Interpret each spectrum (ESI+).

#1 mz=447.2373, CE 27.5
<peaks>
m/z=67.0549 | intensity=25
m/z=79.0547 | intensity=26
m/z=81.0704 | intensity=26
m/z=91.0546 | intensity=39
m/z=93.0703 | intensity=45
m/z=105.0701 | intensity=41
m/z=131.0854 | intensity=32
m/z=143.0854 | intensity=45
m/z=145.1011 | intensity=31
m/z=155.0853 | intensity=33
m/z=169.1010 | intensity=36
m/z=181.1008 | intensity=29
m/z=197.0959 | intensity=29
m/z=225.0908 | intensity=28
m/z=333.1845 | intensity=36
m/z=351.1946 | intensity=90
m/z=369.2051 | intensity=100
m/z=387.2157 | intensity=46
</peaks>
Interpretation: C25H35O7+; most likely C25H34O7 as [M+H]+. No structure assigned. Likely class: Steroids and steroid derivatives.

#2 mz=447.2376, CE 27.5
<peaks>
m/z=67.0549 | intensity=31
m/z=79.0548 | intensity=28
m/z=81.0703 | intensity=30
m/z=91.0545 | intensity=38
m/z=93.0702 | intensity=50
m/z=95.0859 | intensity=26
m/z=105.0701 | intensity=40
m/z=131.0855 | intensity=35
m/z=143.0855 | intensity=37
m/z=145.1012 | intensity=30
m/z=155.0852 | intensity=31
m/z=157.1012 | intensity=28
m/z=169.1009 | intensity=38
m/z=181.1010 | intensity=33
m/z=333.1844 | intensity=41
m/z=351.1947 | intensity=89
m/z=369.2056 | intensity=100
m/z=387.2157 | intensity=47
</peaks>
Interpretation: Fragments: 387.2157 C23H31O5+, 369.2056 C23H29O4+, 351.1947 C23H27O3+, 333.1844 C23H25O2+, 105.0701 C8H9+, 93.0702 C7H9+. C25H35O7+; most likely C25H34O7 as [M+H]+. No structure assigned. Likely class: Steroids and steroid derivatives.

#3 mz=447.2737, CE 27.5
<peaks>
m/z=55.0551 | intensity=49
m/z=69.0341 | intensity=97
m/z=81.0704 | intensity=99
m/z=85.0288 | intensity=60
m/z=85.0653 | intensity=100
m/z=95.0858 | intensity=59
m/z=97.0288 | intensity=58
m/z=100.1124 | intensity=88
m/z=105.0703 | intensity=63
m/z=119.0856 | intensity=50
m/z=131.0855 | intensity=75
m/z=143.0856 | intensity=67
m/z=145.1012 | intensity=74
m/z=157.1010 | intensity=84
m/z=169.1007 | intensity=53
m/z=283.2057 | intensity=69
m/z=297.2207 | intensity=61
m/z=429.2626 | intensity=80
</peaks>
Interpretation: Ion formula C26H39O6+; adduct and structure open.

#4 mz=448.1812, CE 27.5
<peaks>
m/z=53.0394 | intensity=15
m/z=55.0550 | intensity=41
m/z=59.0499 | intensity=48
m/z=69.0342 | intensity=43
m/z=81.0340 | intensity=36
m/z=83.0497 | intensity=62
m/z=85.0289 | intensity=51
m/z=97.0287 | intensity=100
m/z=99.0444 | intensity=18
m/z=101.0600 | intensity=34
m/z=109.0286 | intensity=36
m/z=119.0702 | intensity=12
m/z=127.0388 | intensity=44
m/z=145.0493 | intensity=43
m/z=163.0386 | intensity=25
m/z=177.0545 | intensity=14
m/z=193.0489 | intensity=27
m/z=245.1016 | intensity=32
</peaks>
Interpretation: C19H30NO11+; most likely C19H26O11 as [M+NH4]+. No structure assigned.
Possible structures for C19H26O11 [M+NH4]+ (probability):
  COc1cc(C(=O)O)ccc1OC1OC(COC(=O)CC(C)(C)O)C(O)C(O)C1O (in silico): 0.19
  other: 0.81

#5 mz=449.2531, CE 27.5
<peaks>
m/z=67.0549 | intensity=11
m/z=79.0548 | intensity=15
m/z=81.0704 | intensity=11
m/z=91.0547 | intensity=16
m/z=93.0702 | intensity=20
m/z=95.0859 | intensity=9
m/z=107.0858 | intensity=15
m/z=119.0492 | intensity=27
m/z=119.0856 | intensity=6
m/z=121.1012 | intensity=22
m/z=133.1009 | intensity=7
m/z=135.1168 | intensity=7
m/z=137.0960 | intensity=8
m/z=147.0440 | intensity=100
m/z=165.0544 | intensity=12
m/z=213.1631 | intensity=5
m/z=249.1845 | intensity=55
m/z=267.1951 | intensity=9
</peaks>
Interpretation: C25H37O7+; most likely C25H36O7 as [M+H]+. No structure assigned.

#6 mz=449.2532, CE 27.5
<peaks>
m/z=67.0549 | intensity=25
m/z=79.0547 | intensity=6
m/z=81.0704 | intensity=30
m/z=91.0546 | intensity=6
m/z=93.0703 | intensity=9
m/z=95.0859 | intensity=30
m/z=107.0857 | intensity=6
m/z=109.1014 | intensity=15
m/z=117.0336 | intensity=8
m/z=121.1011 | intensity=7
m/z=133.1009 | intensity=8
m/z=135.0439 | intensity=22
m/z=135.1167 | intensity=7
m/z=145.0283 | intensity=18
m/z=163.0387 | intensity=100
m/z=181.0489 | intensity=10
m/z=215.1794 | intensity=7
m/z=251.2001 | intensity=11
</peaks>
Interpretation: Ion formula C25H37O7+; adduct and structure open.

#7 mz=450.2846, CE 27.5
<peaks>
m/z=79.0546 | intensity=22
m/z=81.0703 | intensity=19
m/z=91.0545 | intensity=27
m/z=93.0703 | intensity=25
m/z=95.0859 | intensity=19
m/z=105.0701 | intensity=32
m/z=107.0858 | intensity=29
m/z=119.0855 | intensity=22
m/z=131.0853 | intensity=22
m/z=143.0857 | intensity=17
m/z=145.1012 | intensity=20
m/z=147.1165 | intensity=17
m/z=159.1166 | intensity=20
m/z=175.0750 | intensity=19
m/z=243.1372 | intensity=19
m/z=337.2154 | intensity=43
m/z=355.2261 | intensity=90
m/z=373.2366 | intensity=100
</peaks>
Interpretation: C25H40NO6+; most likely C25H36O6 as [M+NH4]+. No structure assigned. Likely class: Steroids and steroid derivatives.

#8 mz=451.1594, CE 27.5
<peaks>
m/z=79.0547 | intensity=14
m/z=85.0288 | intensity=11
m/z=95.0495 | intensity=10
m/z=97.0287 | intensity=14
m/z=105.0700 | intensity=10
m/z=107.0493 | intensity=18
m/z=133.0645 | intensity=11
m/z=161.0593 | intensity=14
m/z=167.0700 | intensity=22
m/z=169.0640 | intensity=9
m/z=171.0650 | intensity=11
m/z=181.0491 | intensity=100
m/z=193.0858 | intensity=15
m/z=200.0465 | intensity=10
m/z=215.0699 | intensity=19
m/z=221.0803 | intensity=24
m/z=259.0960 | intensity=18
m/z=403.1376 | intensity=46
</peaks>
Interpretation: Peaks explained: 221.0803 C12H13O4+, 215.0699 C13H11O3+, 181.0491 C9H9O4+, 167.0700 C9H11O3+. C22H27O10+; most likely C22H26O10 as [M+H]+. No structure assigned.
Possible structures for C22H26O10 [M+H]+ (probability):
  COc1cc(C2OC(O)C3C(c4cc(OC)c(O)c(OC)c4)OC(O)C23)cc(OC)c1O: 0.12
  COc1cc(C(=O)C2(O)COC(c3cc(OC)c(O)c(OC)c3)C2CO)cc(OC)c1O (in silico): 0.05
  COc1cc(C2OCC3(O)C(c4cc(OC)c(O)c(OC)c4)OCC23O)cc(OC)c1O: 0.04
  other: 0.79

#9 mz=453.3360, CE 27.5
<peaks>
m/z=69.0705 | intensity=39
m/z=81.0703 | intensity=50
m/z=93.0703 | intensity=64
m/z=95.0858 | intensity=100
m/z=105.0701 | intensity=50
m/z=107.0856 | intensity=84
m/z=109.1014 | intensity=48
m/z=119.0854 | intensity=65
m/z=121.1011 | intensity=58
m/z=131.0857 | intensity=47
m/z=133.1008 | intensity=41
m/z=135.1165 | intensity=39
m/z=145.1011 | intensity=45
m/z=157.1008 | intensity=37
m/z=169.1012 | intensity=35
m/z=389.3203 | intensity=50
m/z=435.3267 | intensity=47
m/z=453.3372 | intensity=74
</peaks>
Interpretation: Ion formula C30H45O3+; adduct and structure open. Likely class: Prenol lipids.

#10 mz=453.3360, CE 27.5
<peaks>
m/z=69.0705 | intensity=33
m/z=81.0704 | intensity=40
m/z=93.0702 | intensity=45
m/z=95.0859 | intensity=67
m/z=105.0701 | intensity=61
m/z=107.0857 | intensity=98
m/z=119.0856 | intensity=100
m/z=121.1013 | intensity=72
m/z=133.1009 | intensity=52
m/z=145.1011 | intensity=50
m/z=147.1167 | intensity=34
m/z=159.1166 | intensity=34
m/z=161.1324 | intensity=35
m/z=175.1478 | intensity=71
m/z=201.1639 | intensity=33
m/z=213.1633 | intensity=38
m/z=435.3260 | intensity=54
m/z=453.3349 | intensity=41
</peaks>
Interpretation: Fragments: 119.0856 C9H11+, 107.0857 C8H11+. Ion formula C30H45O3+; adduct and structure open. Likely class: Prenol lipids.

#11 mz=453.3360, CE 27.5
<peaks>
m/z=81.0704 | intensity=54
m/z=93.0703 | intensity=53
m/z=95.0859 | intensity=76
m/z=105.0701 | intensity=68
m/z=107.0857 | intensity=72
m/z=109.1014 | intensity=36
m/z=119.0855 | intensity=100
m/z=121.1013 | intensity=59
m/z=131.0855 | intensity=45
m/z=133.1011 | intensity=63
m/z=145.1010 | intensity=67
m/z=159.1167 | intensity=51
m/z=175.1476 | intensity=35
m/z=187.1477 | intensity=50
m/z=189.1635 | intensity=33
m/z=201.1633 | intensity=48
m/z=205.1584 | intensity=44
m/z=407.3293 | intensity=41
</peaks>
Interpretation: Ion formula C30H45O3+; adduct and structure open. Likely class: Prenol lipids.

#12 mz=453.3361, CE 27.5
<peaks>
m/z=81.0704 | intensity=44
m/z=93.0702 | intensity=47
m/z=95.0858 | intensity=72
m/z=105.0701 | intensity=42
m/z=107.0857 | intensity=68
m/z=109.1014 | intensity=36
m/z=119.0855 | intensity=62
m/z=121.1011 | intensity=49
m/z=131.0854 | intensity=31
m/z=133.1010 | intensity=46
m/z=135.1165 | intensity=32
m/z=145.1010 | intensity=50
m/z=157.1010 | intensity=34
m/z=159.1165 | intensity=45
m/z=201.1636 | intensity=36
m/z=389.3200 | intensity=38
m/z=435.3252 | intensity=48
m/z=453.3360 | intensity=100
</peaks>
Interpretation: Ion formula C30H45O3+; adduct and structure open. Likely class: Prenol lipids.

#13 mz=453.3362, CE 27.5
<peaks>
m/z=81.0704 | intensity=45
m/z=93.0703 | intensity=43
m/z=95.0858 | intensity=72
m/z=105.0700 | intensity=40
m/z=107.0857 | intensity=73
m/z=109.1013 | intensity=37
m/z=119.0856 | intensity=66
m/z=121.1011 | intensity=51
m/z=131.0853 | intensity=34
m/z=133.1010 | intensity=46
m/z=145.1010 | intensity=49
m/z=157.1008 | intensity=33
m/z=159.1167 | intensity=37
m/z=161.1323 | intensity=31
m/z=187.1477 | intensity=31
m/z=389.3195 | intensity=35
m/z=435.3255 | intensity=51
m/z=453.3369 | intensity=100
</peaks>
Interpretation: Ion formula C30H45O3+; adduct and structure open. Likely class: Prenol lipids.

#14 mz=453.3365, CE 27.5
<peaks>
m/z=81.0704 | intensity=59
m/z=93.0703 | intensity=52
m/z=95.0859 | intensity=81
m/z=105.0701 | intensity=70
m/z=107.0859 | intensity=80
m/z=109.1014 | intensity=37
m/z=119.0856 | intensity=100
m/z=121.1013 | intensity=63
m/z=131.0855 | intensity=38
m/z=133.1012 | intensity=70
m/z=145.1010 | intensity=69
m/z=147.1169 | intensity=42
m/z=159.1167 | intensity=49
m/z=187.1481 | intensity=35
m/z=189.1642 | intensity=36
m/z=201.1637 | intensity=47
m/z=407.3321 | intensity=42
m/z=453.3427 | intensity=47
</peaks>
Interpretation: Ion formula C30H45O3+; adduct and structure open. Likely class: Prenol lipids.

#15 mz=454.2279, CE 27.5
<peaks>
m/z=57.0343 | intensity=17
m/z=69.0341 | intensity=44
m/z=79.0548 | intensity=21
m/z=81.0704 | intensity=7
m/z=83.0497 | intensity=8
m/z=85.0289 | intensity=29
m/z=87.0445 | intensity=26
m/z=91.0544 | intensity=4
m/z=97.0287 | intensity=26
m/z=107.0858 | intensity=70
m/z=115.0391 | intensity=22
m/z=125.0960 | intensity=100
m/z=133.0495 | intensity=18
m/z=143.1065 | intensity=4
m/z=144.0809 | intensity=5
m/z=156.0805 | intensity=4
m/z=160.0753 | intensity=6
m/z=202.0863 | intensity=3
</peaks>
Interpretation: Main product ions: 125.0960 C8H13O+, 107.0858 C8H11+, 85.0289 C4H5O2+, 69.0341 C4H5O+. C19H36NO11+; most likely C19H32O11 as [M+NH4]+. No structure assigned. Likely class: Fatty Acyls.
Possible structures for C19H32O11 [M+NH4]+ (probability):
  CC(=O)CCC=C(C)COC1OC(COC2OCC(O)(CO)C2O)C(O)C(O)C1O (in silico): 0.15
  other: 0.85

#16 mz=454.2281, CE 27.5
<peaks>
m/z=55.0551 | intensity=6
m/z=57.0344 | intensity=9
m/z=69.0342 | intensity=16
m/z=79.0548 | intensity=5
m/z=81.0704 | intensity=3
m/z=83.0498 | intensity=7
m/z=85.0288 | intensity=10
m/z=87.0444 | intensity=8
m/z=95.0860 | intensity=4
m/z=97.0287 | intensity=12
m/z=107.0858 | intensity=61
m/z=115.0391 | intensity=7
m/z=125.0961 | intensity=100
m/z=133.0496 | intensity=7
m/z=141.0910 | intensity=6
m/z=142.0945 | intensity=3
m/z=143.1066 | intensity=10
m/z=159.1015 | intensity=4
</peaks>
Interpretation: Fragment formulas: 125.0961 C8H13O+, 107.0858 C8H11+, 97.0287 C5H5O2+, 69.0342 C4H5O+. C19H36NO11+; most likely C19H32O11 as [M+NH4]+. No structure assigned. Likely class: Fatty Acyls.
Possible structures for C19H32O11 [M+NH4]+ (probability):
  CC(=O)CCC=C(C)COC1OC(COC2OCC(O)(CO)C2O)C(O)C(O)C1O (in silico): 0.15
  other: 0.85

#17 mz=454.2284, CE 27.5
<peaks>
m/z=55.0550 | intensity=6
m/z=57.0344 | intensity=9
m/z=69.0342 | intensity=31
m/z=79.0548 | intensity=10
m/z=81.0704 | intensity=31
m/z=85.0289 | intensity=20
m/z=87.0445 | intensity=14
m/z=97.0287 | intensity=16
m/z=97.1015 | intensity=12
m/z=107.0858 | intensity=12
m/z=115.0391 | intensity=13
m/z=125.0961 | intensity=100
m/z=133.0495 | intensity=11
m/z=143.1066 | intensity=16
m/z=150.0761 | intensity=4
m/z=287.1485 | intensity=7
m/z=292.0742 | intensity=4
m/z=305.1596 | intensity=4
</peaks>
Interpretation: C19H36NO11+; most likely C19H32O11 as [M+NH4]+. No structure assigned. Likely class: Fatty Acyls.
Possible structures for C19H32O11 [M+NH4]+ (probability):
  CC(=O)CCC=C(C)COC1OC(COC2OCC(O)(CO)C2O)C(O)C(O)C1O (in silico): 0.15
  other: 0.85

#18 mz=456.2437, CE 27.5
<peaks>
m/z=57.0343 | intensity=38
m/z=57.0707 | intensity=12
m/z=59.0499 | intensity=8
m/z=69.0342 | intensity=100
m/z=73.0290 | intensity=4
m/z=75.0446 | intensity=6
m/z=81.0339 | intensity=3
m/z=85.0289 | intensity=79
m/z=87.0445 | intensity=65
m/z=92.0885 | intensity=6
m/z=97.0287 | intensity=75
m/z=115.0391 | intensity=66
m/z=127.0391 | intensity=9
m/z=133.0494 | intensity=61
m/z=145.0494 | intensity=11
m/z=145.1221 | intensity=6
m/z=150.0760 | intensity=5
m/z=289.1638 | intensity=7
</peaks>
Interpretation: C19H38NO11+; most likely C19H34O11 as [M+NH4]+. No structure assigned. Likely class: Fatty Acyls.

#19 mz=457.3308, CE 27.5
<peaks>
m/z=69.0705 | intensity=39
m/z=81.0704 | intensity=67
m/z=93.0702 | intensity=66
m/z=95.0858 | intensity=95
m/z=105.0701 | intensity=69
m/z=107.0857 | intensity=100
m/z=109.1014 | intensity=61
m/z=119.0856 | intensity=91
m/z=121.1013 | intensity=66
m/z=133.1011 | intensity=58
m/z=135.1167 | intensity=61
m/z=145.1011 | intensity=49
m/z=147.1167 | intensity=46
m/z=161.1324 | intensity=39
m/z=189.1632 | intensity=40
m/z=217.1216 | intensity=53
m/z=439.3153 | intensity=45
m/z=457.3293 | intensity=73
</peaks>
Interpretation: Ion formula C29H45O4+; adduct and structure open.

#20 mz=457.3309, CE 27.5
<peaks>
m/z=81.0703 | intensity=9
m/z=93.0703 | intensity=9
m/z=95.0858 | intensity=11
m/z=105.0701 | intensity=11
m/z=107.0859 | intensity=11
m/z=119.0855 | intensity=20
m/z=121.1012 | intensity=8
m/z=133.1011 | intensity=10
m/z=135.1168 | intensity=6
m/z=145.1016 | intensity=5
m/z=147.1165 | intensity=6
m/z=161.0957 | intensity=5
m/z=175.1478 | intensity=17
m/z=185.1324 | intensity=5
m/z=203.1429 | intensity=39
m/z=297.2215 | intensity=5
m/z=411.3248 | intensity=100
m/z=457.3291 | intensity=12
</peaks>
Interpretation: C29H45O4+; most likely C29H44O4 as [M+H]+. No structure assigned.
Possible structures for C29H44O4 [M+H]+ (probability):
  CC(C)C1=C2C3CCC4C(C)(CCC5C(C)(C)C(O)CCC54C)C3CCC2(C(=O)O)CC1=O: 0.04
  Ilekudinol b, C=C1C(O)C(O)CC2(C)C1CCC1(C)C2CC=C2C3C(C)C(C)CCC3(C(=O)O)CCC21C: 0.04
  CC1C(O)CCC2(C)C1CCC1(C)C2C(=O)C=C2C3CC(C)(C(=O)O)CCC3(C)CCC21C: 0.03
  other: 0.89

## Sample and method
Study organism: Crataegus pinnatifida
Instrument: Q Exactive
Study: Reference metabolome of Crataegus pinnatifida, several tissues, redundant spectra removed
